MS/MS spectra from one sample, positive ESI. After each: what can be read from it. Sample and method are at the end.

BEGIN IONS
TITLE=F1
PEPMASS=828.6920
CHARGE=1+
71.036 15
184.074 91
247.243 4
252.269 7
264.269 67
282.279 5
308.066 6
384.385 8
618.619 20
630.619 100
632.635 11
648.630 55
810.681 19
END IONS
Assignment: Fragments: 630.619 C42H80NO2+, 264.269 C18H34N+. C48H93NO9, seen as [M+H]+: HexCer 42:1;O3. Sum composition; the individual chains are not resolved. (hexosylceramide). Eluted at 20.3 min.

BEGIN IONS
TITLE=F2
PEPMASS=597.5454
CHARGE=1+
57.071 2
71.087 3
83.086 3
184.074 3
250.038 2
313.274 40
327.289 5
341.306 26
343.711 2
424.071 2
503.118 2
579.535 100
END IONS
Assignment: Assigned ions: 579.535 C37H71O4+, 313.274 C19H37O3+. Ion C37H73O5+, likely [M+H]+ of C37H72O5; structure open. Class: Glycerolipids. Confidence 0.99. Eluted at 20.3 min.

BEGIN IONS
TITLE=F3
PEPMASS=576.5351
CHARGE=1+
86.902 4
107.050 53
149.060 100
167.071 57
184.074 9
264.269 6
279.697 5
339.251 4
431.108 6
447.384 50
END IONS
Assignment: Peaks explained: 447.384 C29H51O3+, 167.071 C9H11O3+, 149.060 C9H9O2+, 107.050 C7H7O+. Ion C37H70NO3+, likely [M+NH4]+ of C37H66O3; structure open. Class: Fatty Acyls. Confidence 0.99. Eluted at 20.3 min.
Possible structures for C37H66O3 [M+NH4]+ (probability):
- icosyl 3-(3,5-ditert-butyl-4-hydroxyphenyl)propanoate, CCCCCCCCCCCCCCCCCCCCOC(=O)CCc1cc(C(C)(C)C)c(O)c(C(C)(C)C)c1 (0.46)
- CCCCCCCCCCC(CCCCCCCC)COC(=O)CCc1cc(C(C)(C)C)c(O)c(C(C)(C)C)c1 (0.05)
- icosan-9-yl 3-(3,5-ditert-butyl-4-hydroxyphenyl)propanoate, CCCCCCCCCCCC(CCCCCCCC)OC(=O)CCc1cc(C(C)(C)C)c(O)c(C(C)(C)C)c1 (0.04)
- none of these (0.45)

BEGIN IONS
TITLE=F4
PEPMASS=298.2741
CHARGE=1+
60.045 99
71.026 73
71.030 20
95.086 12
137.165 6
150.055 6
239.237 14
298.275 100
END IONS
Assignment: Peaks explained: 239.237 C16H31O+, 95.086 C7H11+, 60.045 C2H6NO+. The ion is C18H36NO2+. Confidence 0.98. Eluted at 20.5 min.
Possible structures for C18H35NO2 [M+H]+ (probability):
- 1-(4-amino-3-methyloxolan-3-yl)tridecan-1-one, CCCCCCCCCCCCC(=O)C1(C)COCC1N (0.09)
- 3-dehydrosphingosine, CCCCCCCCCCCCCC=CC(=O)C(N)CO (0.04)
- none of these (0.87)

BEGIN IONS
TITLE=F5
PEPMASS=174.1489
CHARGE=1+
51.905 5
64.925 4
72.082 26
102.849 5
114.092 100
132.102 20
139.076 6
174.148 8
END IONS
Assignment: Assigned ions: 132.102 C6H14NO2+, 114.092 C6H12NO+, 72.082 C4H10N+. Ion C9H20NO2+, likely [M+H]+ of C9H19NO2; structure open. Confidence 0.96. Eluted at 20.6 min.
Possible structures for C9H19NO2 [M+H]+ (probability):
- CC(=O)CC(C)NC(C)(C)CO (in silico) (0.14)
- none of these (0.86)

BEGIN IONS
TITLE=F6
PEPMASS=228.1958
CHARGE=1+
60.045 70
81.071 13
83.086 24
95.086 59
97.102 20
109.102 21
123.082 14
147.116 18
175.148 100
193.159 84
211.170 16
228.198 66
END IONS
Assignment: Fragment formulas: 193.159 C13H21O+, 175.148 C13H19+. Ion C13H26NO2+, likely [M+H]+ of C13H25NO2; structure open. Confidence 0.93. Eluted at 20.6 min.
Possible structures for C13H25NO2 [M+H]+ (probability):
- 13-aminotridec-8-enoic acid, NCCCCC=CCCCCCCC(=O)O (0.14)
- none of these (0.86)

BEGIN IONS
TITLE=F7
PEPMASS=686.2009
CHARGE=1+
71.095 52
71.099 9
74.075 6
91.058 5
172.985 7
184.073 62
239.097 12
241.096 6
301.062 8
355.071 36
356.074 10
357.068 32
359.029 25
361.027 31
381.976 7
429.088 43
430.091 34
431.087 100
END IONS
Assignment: Unassigned. Eluted at 20.7 min.

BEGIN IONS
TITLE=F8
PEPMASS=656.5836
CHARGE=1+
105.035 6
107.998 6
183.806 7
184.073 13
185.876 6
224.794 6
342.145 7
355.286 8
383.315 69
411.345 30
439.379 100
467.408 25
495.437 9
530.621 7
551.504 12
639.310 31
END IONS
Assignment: Fragments: 551.504 C35H67O4+, 439.379 C27H51O4+, 383.315 C23H43O4+, 355.286 C21H39O4+, 105.035 C7H5O+. Lipid: TG 36:0 (C39H74O6, [M+NH4]+). Eluted at 20.8 min.

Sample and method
MS platform: Q Exactive
Preparation in this study: Mouse whole brain chloroform lipid extract diluted 3x; reverse phase LC, Q Exactive, positive electrospray, MS/MS with inclusion list at several collision energies.
Sample: method: reverse phase LC, Q Exactive, positive mode; material: lipid standard mix; run type: standard
Project: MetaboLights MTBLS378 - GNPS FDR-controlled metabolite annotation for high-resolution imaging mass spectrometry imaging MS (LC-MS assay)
Tags: GNPS Metabolomics MetaboLights
Accession: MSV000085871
